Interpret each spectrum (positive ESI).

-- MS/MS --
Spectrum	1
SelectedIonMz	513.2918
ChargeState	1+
(257.151,1.00),(111.081,0.75) C7H11O+,(129.066,0.41) C5H9N2O2+,(258.153,0.14),(240.124,0.06) C12H18NO4+,(147.080,0.06) C10H11O+,
(474.047,0.04),(513.291,0.04) precursor,(101.073,0.04) C4H9N2O+,(181.049,0.04),(151.043,0.04),(279.186,0.04),
(84.047,0.03),(169.052,0.03),(189.124,0.03),(113.087,0.03),(460.304,0.03),(257.055,0.03),
(128.108,0.03),(130.075,0.03),(504.907,0.03),(101.095,0.03),(200.066,0.03),(112.083,0.03),
(120.078,0.03),(227.125,0.03),(239.136,0.03),(299.129,0.03),(194.127,0.03),(257.219,0.03),
(130.054,0.02),(135.087,0.02),(173.177,0.02),(283.169,0.02),(383.062,0.02),(129.097,0.02)
Result: Ion formula C24H41N4O8+; adduct and structure open. Estimated probability 0.94. Eluted at 2.8 min.

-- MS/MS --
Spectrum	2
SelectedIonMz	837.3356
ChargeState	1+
(265.108,1.00) C14H17O5+,(401.160,0.93) C22H25O7+,(205.087,0.77) C12H13O3+,(167.069,0.67) C9H11O3+,(330.111,0.62),(235.095,0.46) C13H15O4+,
(402.168,0.35),(173.061,0.33) C11H9O2+,(206.090,0.27),(331.116,0.20),(266.110,0.20),(371.149,0.19) C21H23O6+,
(383.153,0.18),(723.712,0.17),(193.085,0.16) C11H13O3+,(247.100,0.14),(419.163,0.14) C29H23O3+,(343.111,0.13) C26H15O+,
(203.073,0.13) C12H11O3+,(369.131,0.13),(217.090,0.12),(219.105,0.12),(315.078,0.12),(822.130,0.12),
(159.077,0.11),(218.089,0.11),(309.105,0.11),(205.956,0.11),(413.236,0.11),(419.138,0.11),
(167.112,0.10),(223.099,0.10) C12H15O4+,(407.214,0.10),(504.172,0.10),(195.048,0.10) C6H11O7+,(229.083,0.10)
Result: Ion formula C44H53O16+; adduct and structure open. Estimated probability 1.00. Eluted at 3.1 min.

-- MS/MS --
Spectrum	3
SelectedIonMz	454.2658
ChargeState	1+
(454.267,1.00) precursor,(155.071,0.50) C8H11O3+,(173.083,0.43),(437.241,0.32) C20H37O10+,(261.134,0.29) C12H21O6+,(217.107,0.26) C10H17O5+,
(305.157,0.24) C14H25O7+,(452.273,0.13),(174.088,0.13),(137.060,0.10) C8H9O2+,(239.089,0.08) C12H15O5+,(438.243,0.07),
(437.117,0.07),(239.126,0.06) C13H19O4+,(240.107,0.06) C8H18NO7+,(262.142,0.06),(133.090,0.06),(113.099,0.05),
(213.969,0.05),(401.137,0.05),(109.065,0.05) C7H9O+,(255.115,0.05),(175.085,0.05),(243.124,0.05) C12H19O5+,
(101.062,0.05),(89.060,0.04) C4H9O2+,(242.104,0.04) C11H16NO5+,(249.148,0.04) C15H21O3+,(129.057,0.04),(149.100,0.04),
(406.945,0.04),(418.194,0.04),(403.178,0.04),(425.319,0.04),(131.069,0.04) C6H11O3+,(174.067,0.04)
Result: Ion formula C20H40NO10+; adduct and structure open. Likely class: Carboxylic acids and derivatives. Estimated probability 0.99. Eluted at 3.5 min.

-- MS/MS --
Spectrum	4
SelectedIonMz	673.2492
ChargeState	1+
(151.041,1.00) C8H7O3+,(313.093,0.97) C14H17O8+,(169.051,0.38) C8H9O4+,(181.049,0.35) C9H9O4+,(327.158,0.16) C20H23O4+,(137.063,0.15),
(314.095,0.12),(152.044,0.12),(345.169,0.11) C20H25O5+,(343.106,0.10) C15H19O9+,(163.075,0.09) C10H11O2+,(331.150,0.08),
(295.084,0.07) C14H15O7+,(315.101,0.07) C21H15O3+,(221.118,0.07) C13H17O3+,(170.054,0.06),(285.113,0.06) C17H17O4+,(369.168,0.06) C22H25O5+,
(199.060,0.05) C9H11O5+,(295.131,0.05) C19H19O3+,(277.073,0.05) C14H13O6+,(332.156,0.05),(397.182,0.05),(169.007,0.05),
(229.038,0.05),(471.203,0.04),(346.174,0.04),(439.226,0.04) C30H31O3+,(127.038,0.04) C6H7O3+,(384.170,0.04),
(173.143,0.04),(294.870,0.04),(153.127,0.04) C10H17O+,(226.121,0.04),(293.114,0.04),(361.199,0.04)
Result: C34H41O14+; most likely C34H40O14 as [M+H]+. No structure assigned. Estimated probability 0.93. Eluted at 3.5 min.
Possible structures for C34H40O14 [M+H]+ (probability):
COc1cc(OC2OC(COC(=O)c3ccc(O)c(OC)c3)C(O)C(O)C2O)cc(C2Oc3c(OC)cc(CCCO)cc3C2CO)c1, p=5%
Saccharumoside A, COc1cc(C(=O)OCC2OC(Oc3ccc(C4Oc5c(OC)cc(CCCO)cc5C4CO)cc3OC)C(O)C(O)C2O)ccc1O, p=5%
something else, p=90%

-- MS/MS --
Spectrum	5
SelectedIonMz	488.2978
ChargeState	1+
(488.299,1.00) precursor,(245.140,0.19) C12H21O5+,(197.123,0.15),(470.237,0.15),(400.252,0.15) C24H34NO4+,(451.265,0.14),
(413.262,0.14) C24H38NaO4+,(205.151,0.13),(181.075,0.13),(450.314,0.13),(141.018,0.13),(155.100,0.13),
(234.123,0.13),(485.324,0.13),(319.200,0.12),(472.228,0.12),(473.252,0.12),(149.090,0.12),
(333.216,0.12),(394.263,0.12) C22H36NO5+,(414.258,0.12) C23H37NNaO4+,(121.095,0.11),(463.102,0.11),(478.267,0.11),
(209.129,0.11),(397.273,0.11),(461.210,0.11),(471.254,0.11),(213.084,0.11),(227.128,0.11),
(413.297,0.11),(486.285,0.11),(171.103,0.10) C9H15O3+,(190.961,0.10),(209.109,0.10),(231.062,0.10) C11H12NaO4+
Result: Ion formula C26H43NNaO6+; adduct and structure open. This ion alone may not settle the call. Estimated probability 0.91. Eluted at 4.3 min.

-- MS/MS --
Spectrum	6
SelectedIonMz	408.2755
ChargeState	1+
(408.276,1.00),(179.102,0.10),(229.156,0.10),(177.088,0.10),(125.095,0.07) C8H13O+,(251.091,0.07) C13H15O5+,
(391.251,0.07) C23H35O5+,(157.050,0.06) C7H9O4+,(200.147,0.06),(183.106,0.06),(121.097,0.06),(109.064,0.06) C7H9O+,
(161.132,0.06) C12H17+,(335.190,0.06),(123.071,0.06),(326.072,0.06),(135.089,0.05),(145.124,0.05) C8H17O2+,
(173.151,0.05),(174.095,0.05),(267.127,0.05),(114.067,0.05),(196.144,0.05),(229.116,0.05),
(223.133,0.05) C13H19O3+,(246.167,0.05) C12H24NO4+,(135.119,0.05),(144.104,0.05),(149.102,0.05),(156.078,0.05),
(195.106,0.05),(251.141,0.05),(257.065,0.05),(338.157,0.05),(85.027,0.04) C4H5O2+,(247.171,0.04) C16H23O2+
Result: Level 3: CAR 16:4;O | C23H37NO5 | [M+H]+. The places of the oxygens and of any double bond are not determined. Eluted at 4.3 min.

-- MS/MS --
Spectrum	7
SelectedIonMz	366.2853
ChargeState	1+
(349.259,1.00) C18H37O6+,(157.123,0.79) C9H17O2+,(215.161,0.36),(350.258,0.36) C17H36NO6+,(175.132,0.26) C9H19O3+,(101.095,0.16) C6H13O+,
(117.095,0.16),(115.075,0.15) C6H11O2+,(99.080,0.14) C6H11O+,(364.671,0.11),(233.176,0.10) C12H25O4+,(349.306,0.10),
(197.115,0.10) C11H17O3+,(157.097,0.10),(193.143,0.09) C9H21O4+,(245.102,0.09),(329.207,0.09),(351.264,0.09),
(102.102,0.09),(197.051,0.09),(203.107,0.09),(262.240,0.09) C14H32NO3+,(165.086,0.08),(253.114,0.08),
(303.080,0.08),(236.129,0.08),(143.106,0.07) C8H15O2+,(216.164,0.07),(233.148,0.07),(300.082,0.07),
(234.107,0.06),(342.973,0.06),(229.019,0.06),(158.152,0.06) C9H20NO+,(347.213,0.06),(269.102,0.06)
Result: Ion formula C18H40NO6+; adduct and structure open. Estimated probability 0.99. Eluted at 4.6 min.

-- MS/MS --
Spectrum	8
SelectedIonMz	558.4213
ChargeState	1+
(558.423,1.00) precursor,(541.396,0.90) C27H57O10+,(117.091,0.63) C6H13O2+,(233.173,0.59) C12H25O4+,(175.132,0.37) C9H19O3+,(542.398,0.24),
(291.216,0.17) C15H31O5+,(309.228,0.09) C15H33O6+,(334.142,0.09),(543.401,0.09),(556.346,0.08),(90.093,0.08),
(425.310,0.08) C21H45O8+,(441.283,0.08),(147.074,0.08),(147.098,0.08),(149.136,0.08),(234.171,0.08) C11H24NO4+,
(131.075,0.07),(194.158,0.07),(211.170,0.07) C13H23O2+,(295.153,0.07) C16H23O5+,(351.218,0.07),(439.271,0.07),
(471.336,0.07),(151.049,0.07),(227.143,0.07) C16H19O+,(237.183,0.07) C15H25O2+,(340.148,0.07),(387.180,0.07),
(407.190,0.07),(239.127,0.07) C13H19O4+,(263.232,0.07),(280.091,0.07),(539.362,0.07),(115.075,0.07) C6H11O2+
Result: Ion formula C27H60NO10+; adduct and structure open. This ion alone may not settle the call. Estimated probability 0.92. Eluted at 4.7 min.

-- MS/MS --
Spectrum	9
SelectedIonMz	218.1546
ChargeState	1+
(218.154,1.00) precursor,(120.045,0.22) C7H6NO+,(200.144,0.19) C14H18N+,(171.104,0.07),(201.148,0.06),(134.061,0.05) C8H8NO+,
(172.113,0.04) C12H14N+,(121.048,0.04),(170.098,0.03) C12H12N+,(118.065,0.03) C8H8N+,(161.122,0.03),(174.138,0.03),
(160.111,0.03) C11H14N+,(156.081,0.02) C11H10N+,(162.071,0.02),(92.051,0.02) C6H6N+,(157.078,0.02),(148.076,0.02) C9H10NO+,
(159.098,0.02),(120.089,0.02),(162.090,0.02) C10H12NO+,(164.116,0.02),(149.122,0.02),(184.107,0.02),
(190.169,0.02),(176.111,0.02),(130.079,0.02),(176.090,0.02),(144.059,0.02),(99.081,0.02) C6H11O+,
(158.098,0.02) C11H12N+,(172.089,0.01),(186.145,0.01),(202.059,0.01),(143.087,0.01) C11H11+,(146.095,0.01) C10H12N+
Result: Ion formula C14H20NO+; adduct and structure open. Estimated probability 0.91. Eluted at 5.1 min.

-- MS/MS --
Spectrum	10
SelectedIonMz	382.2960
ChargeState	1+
(382.295,1.00) precursor,(323.221,0.23) C19H31O4+,(85.029,0.10) C4H5O2+,(109.103,0.05) C8H13+,(95.083,0.05),(324.224,0.05),
(144.102,0.03) C7H14NO2+,(203.177,0.03) C15H23+,(328.272,0.02),(123.115,0.02) C9H15+,(221.189,0.02) C15H25O+,(239.205,0.02),
(127.109,0.02),(193.194,0.02) C14H25+,(113.059,0.02) C6H9O2+,(124.098,0.02),(85.055,0.02),(201.063,0.02),
(86.035,0.02),(124.120,0.02),(135.121,0.02),(137.131,0.02) C10H17+,(162.124,0.02),(165.135,0.02),
(338.149,0.02),(97.067,0.02),(193.088,0.01) C11H13O3+,(194.199,0.01),(197.096,0.01) C14H13O+,(322.303,0.01),
(326.244,0.01),(334.264,0.01),(93.062,0.01),(145.102,0.01) C11H13+,(193.121,0.01) C12H17O2+,(283.182,0.01)
Result: [M+H]+ of CAR 15:2, C22H39NO4 (rule-based lipid annotation). Eluted at 5.2 min.

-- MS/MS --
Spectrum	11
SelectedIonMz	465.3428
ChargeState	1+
(157.123,1.00) C9H17O2+,(215.164,0.37) C12H23O3+,(99.081,0.35) C6H11O+,(175.134,0.26) C9H19O3+,(117.091,0.25) C6H13O2+,(465.341,0.24) precursor,
(158.128,0.22),(233.175,0.21) C12H25O4+,(115.076,0.18) C6H11O2+,(101.096,0.17) C6H13O+,(251.182,0.09),(273.200,0.08),
(159.135,0.08),(176.136,0.07),(349.254,0.07) C18H37O6+,(116.079,0.07),(216.165,0.06),(291.217,0.06) C15H31O5+,
(99.116,0.05) C7H15+,(274.206,0.05),(175.116,0.05),(203.119,0.05),(205.056,0.05),(309.224,0.05) C15H33O6+,
(293.212,0.04),(87.082,0.04) C5H11O+,(97.063,0.04) C6H9O+,(249.166,0.04) C19H21+,(219.099,0.04) C13H15O3+,(412.697,0.04),
(413.292,0.04) C23H41O6+,(433.268,0.04),(193.143,0.04),(100.082,0.04),(215.115,0.04),(216.118,0.04)
Result: Ion formula C24H49O8+; adduct and structure open. Estimated probability 0.98. Eluted at 5.3 min.

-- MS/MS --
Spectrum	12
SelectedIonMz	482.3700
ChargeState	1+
(157.124,1.00) C9H17O2+,(482.370,0.97),(465.340,0.88) C24H49O8+,(466.345,0.37),(215.165,0.33) C12H23O3+,(117.090,0.23) C6H13O2+,
(99.081,0.18) C6H11O+,(175.132,0.17) C9H19O3+,(115.076,0.14) C6H11O2+,(233.176,0.11) C12H25O4+,(159.139,0.07) C9H19O2+,(291.217,0.07) C15H31O5+,
(101.098,0.07) C6H13O+,(273.205,0.06),(274.216,0.05),(465.401,0.05),(158.125,0.05),(251.188,0.05),
(349.255,0.05) C18H37O6+,(450.731,0.05),(309.229,0.04) C15H33O6+,(95.086,0.04) C7H11+,(466.287,0.04),(147.078,0.04),
(407.296,0.04),(261.101,0.04),(465.243,0.04),(193.157,0.03),(352.181,0.03),(100.085,0.03),
(101.061,0.03),(251.235,0.03),(217.167,0.03),(275.216,0.03),(158.082,0.03),(185.062,0.03)
Result: C24H52NO8+; most likely C24H48O8 as [M+NH4]+. No structure assigned. Estimated probability 0.95. Eluted at 5.3 min.
Possible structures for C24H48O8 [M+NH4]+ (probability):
CCC(C)(C)C(=O)OCCCOCCCOCCCOCCCOCCCOCCCO, p=10%
C=CCOCC(C)OCC(C)OCC(C)OCC(C)OCC(C)OCC(C)OCC(C)O (in silico), p=9%
something else, p=81%

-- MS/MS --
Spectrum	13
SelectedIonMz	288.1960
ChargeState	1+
(167.145,1.00) C11H19O+,(242.192,0.89) C17H24N+,(260.201,0.41) C17H26NO+,(168.145,0.36),(185.154,0.31) C11H21O2+,(200.145,0.24) C14H18N+,
(288.194,0.24) precursor,(243.196,0.15),(104.050,0.14) C7H6N+,(184.110,0.13) C13H14N+,(214.165,0.13),(125.081,0.12),
(165.072,0.11),(171.105,0.11),(218.159,0.11),(122.059,0.11) C7H8NO+,(144.080,0.10) C10H10N+,(168.084,0.10),
(169.160,0.10) C11H21O+,(185.115,0.10),(200.198,0.10),(168.124,0.09),(242.132,0.09),(270.185,0.09) C18H24NO+,
(271.204,0.09),(146.100,0.09),(229.147,0.09),(181.153,0.09),(121.102,0.08) C9H13+,(173.125,0.08),
(185.082,0.08),(198.128,0.08) C14H16N+,(232.165,0.08),(169.142,0.08),(186.127,0.08) C13H16N+,(239.012,0.08)
Result: Best ion formula, uncertain: C18H26NO2+. Estimated probability 0.84. Eluted at 5.4 min.

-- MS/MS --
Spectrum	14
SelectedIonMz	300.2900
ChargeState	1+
(282.281,1.00) C18H36NO+,(252.271,0.30) C17H34N+,(300.292,0.20) precursor,(283.280,0.20),(253.269,0.14),(99.098,0.12),
(143.066,0.11),(283.250,0.11),(285.203,0.11),(266.218,0.10),(100.072,0.10),(199.044,0.10),
(104.069,0.10),(81.065,0.10),(113.090,0.10),(145.100,0.09),(123.117,0.09) C9H15+,(236.086,0.09),
(264.278,0.09),(107.073,0.09),(127.109,0.08),(138.126,0.08),(147.059,0.08),(283.195,0.08),
(285.294,0.08),(245.068,0.08),(254.192,0.08),(284.287,0.08),(107.090,0.08),(149.925,0.08),
(189.129,0.08),(265.141,0.08),(266.267,0.08),(179.155,0.07),(225.166,0.07),(263.230,0.07)
Result: Ion formula C18H38NO2+; adduct and structure open. Estimated probability 0.99. Eluted at 5.5 min.

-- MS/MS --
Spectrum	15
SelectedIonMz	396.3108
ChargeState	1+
(396.311,1.00) precursor,(337.236,0.12) C20H33O4+,(85.030,0.08) C4H5O2+,(111.121,0.07),(144.104,0.06) C7H14NO2+,(307.189,0.06),
(337.025,0.06),(93.069,0.06) C7H9+,(351.125,0.06),(271.151,0.06),(84.960,0.05),(191.178,0.05) C14H23+,
(204.057,0.05),(105.074,0.05),(193.145,0.05) C9H21O4+,(111.077,0.05),(165.135,0.05),(77.044,0.05),
(81.070,0.05) C6H9+,(270.168,0.05) C14H24NO4+,(340.662,0.05),(101.071,0.04),(189.126,0.04) C13H17O+,(95.088,0.04),
(151.149,0.04) C11H19+,(109.103,0.04) C8H13+,(113.064,0.04),(133.062,0.04),(149.134,0.04) C11H17+,(158.980,0.04),
(316.062,0.04),(235.205,0.04) C16H27O+,(266.249,0.04) C17H32NO+,(329.254,0.04),(381.278,0.04),(308.272,0.04)
Result: acylcarnitine; CAR 16:2; C23H41NO4; [M+H]+. Eluted at 5.5 min.

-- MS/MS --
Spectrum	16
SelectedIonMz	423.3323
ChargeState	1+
(173.154,1.00) C10H21O2+,(115.112,0.66) C7H15O+,(423.331,0.34) precursor,(117.090,0.20) C6H13O2+,(231.194,0.20) C13H27O3+,(116.115,0.12),
(174.158,0.09),(101.095,0.07) C6H13O+,(175.132,0.06) C9H19O3+,(291.214,0.06) C15H31O5+,(251.187,0.05) C12H27O5+,(233.173,0.04),
(115.135,0.04),(234.178,0.03),(289.235,0.03),(309.233,0.03),(346.204,0.03),(101.077,0.03),
(81.072,0.03),(283.175,0.03),(173.213,0.03),(119.106,0.03),(95.082,0.02),(348.286,0.02),
(121.112,0.02),(191.164,0.02),(135.101,0.02),(407.302,0.02),(118.094,0.02),(133.084,0.02),
(366.280,0.02),(185.102,0.02),(254.144,0.02),(117.113,0.02),(176.140,0.02),(177.113,0.02)
Result: C22H47O7+; most likely C22H46O7 as [M+H]+. No structure assigned. Likely class: Organooxygen compounds. Estimated probability 0.96. Eluted at 5.7 min.
Possible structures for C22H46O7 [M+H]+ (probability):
CC(C)COC(C)COC(C)COC(C)COC(C)COC(C)COC(C)CO, p=23%
CCCCOCC(C)OCC(C)OCC(C)OCC(C)OCC(C)OCC(C)O, p=23%
CCCCOC(C)COC(C)COC(C)COC(C)COC(C)COC(C)CO, p=15%
something else, p=39%

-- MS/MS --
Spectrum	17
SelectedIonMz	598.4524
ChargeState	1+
(598.452,1.00) precursor,(157.122,0.33) C9H17O2+,(581.424,0.18) C30H61O10+,(215.164,0.18) C12H23O3+,(99.081,0.16) C6H11O+,(216.171,0.10),
(582.426,0.10) C29H60NO10+,(115.076,0.09) C6H11O2+,(175.134,0.08) C9H19O3+,(117.093,0.07) C6H13O2+,(273.206,0.06) C15H29O4+,(159.137,0.05) C9H19O2+,
(331.254,0.05),(581.501,0.05),(233.176,0.05) C12H25O4+,(115.100,0.04),(251.183,0.04) C12H27O5+,(230.130,0.04),
(231.155,0.04),(288.153,0.04),(158.132,0.03),(115.112,0.03) C7H15O+,(142.124,0.03),(407.298,0.03) C21H43O7+,
(104.072,0.03),(168.104,0.03) C9H14NO2+,(288.207,0.03),(101.099,0.03),(260.158,0.03),(339.185,0.03),
(543.351,0.03),(99.065,0.03),(118.094,0.03),(582.328,0.03),(131.086,0.03) C10H11+,(183.071,0.03)
Result: Ion formula C30H64NO10+; adduct and structure open. Estimated probability 0.99. Eluted at 5.9 min.

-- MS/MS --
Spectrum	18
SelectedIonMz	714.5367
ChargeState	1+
(714.537,1.00) precursor,(157.123,0.19) C9H17O2+,(215.165,0.19) C12H23O3+,(697.508,0.09) C36H73O12+,(712.435,0.08),(99.081,0.07) C6H11O+,
(117.094,0.06),(159.139,0.06) C9H19O2+,(677.446,0.06),(291.215,0.05) C15H31O5+,(115.075,0.05) C6H11O2+,(115.112,0.04) C7H15O+,
(278.056,0.04),(371.147,0.04),(711.492,0.04),(235.093,0.04),(548.341,0.04),(158.132,0.04),
(273.206,0.04) C15H29O4+,(400.671,0.04),(711.430,0.04),(175.134,0.04) C9H19O3+,(455.251,0.04),(189.113,0.04) C9H17O4+,
(234.175,0.04),(173.157,0.03),(233.192,0.03) C16H25O+,(293.213,0.03) C18H29O3+,(251.088,0.03),(540.340,0.03),
(543.191,0.03),(609.745,0.03),(101.091,0.03),(245.136,0.03) C12H21O5+,(295.071,0.03),(401.137,0.03)
Result: Ion formula C36H76NO12+; adduct and structure open. This ion alone may not settle the call. Estimated probability 0.97. Eluted at 6.5 min.

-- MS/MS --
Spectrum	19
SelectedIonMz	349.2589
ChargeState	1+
(117.091,1.00) C6H13O2+,(175.132,0.54) C9H19O3+,(233.176,0.38) C12H25O4+,(115.077,0.34) C6H11O2+,(108.090,0.19),(291.217,0.18) C15H31O5+,
(117.072,0.16),(99.081,0.16) C6H11O+,(118.097,0.15),(270.184,0.15),(176.136,0.13),(251.183,0.13) C12H27O5+,
(111.117,0.12) C8H15+,(97.065,0.12) C6H9O+,(232.161,0.12),(101.099,0.12),(175.098,0.11) C8H15O4+,(255.117,0.11),
(116.967,0.11),(100.082,0.10),(81.072,0.10),(292.224,0.10),(116.079,0.10),(149.131,0.09) C11H17+,
(234.177,0.09),(261.010,0.09),(136.167,0.09),(291.071,0.09),(293.226,0.09),(184.881,0.08),
(319.182,0.08),(181.104,0.07),(233.146,0.07),(157.124,0.07) C9H17O2+,(175.079,0.07),(310.237,0.07)
Result: Ion formula C18H37O6+; adduct and structure open. Estimated probability 1.00. Eluted at 6.5 min.

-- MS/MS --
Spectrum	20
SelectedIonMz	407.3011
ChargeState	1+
(117.092,1.00) C6H13O2+,(175.133,0.48) C9H19O3+,(157.121,0.38) C9H17O2+,(115.075,0.30) C6H11O2+,(99.081,0.29) C6H11O+,(233.175,0.24) C12H25O4+,
(291.219,0.23) C15H31O5+,(176.136,0.19),(173.118,0.12) C9H17O3+,(159.135,0.12),(367.280,0.11),(349.261,0.09) C18H37O6+,
(97.066,0.09) C6H9O+,(292.220,0.09),(135.102,0.08) C6H15O3+,(87.043,0.08) C4H7O2+,(234.174,0.08),(309.228,0.07) C15H33O6+,
(215.160,0.07),(117.128,0.07) C7H17O+,(251.183,0.06) C12H27O5+,(158.125,0.06),(100.082,0.05),(251.134,0.05),
(330.784,0.05),(214.128,0.05),(291.173,0.05),(158.160,0.05),(195.185,0.05),(93.907,0.04),
(136.106,0.04),(167.073,0.04),(368.274,0.04),(175.095,0.04) C8H15O4+,(233.133,0.04),(115.103,0.04)
Result: Ion formula C21H43O7+; adduct and structure open. Likely class: Organooxygen compounds. Estimated probability 0.99. Eluted at 7.1 min.
Possible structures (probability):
PPG (7), CC(O)COC(C)COC(C)COC(C)COC(C)COC(C)COC(C)CO as [M+H-H2O]+, p=7%
C=CCOCC(C)OCC(C)OCC(C)OCC(C)OCC(C)OCC(C)O as [M+H]+, p=3%
something else, p=90%

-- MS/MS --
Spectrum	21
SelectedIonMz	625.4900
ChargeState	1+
(625.488,1.00) precursor,(133.088,0.58) C6H13O3+,(177.114,0.35) C8H17O4+,(343.320,0.25) C21H43O3+,(299.296,0.20) C19H39O2+,(89.060,0.18) C4H9O2+,
(415.258,0.17) C18H39O10+,(221.140,0.15) C10H21O5+,(283.178,0.14) C12H27O7+,(239.152,0.13) C10H23O6+,(117.091,0.11) C6H13O2+,(97.107,0.11),
(327.200,0.11) C14H31O8+,(87.045,0.11) C4H7O2+,(175.131,0.11) C9H19O3+,(344.325,0.11),(111.119,0.10) C8H15+,(265.168,0.10),
(173.155,0.10) C10H21O2+,(387.351,0.07) C23H47O4+,(416.259,0.07),(309.194,0.07) C14H29O7+,(255.269,0.07) C17H35O+,(397.238,0.07),
(372.236,0.06),(353.217,0.06) C16H33O8+,(176.911,0.06),(300.301,0.06),(266.190,0.06),(155.178,0.05) C11H23+,
(131.073,0.05),(159.136,0.05),(161.116,0.05) C8H17O3+,(175.109,0.05),(127.143,0.05),(256.282,0.04)
Result: C33H69O10+; most likely C33H68O10 as [M+H]+. No structure assigned. Estimated probability 0.93. Eluted at 7.6 min.
Possible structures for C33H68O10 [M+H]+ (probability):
CCCCCCCCCCCCCCCOCCOCCOCCOCCOCCOCCOCCOCCOCCO, p=34%
something else, p=66%

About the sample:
Source: Homo sapiens
Instrument: maXis
Preparation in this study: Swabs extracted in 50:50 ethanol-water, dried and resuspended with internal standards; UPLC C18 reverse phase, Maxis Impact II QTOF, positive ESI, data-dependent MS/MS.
Material: skin swab, armpit
Time: Week 10
Method: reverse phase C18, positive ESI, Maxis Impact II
Clinical group: healthy
Study: Lululemon clothes study
Repository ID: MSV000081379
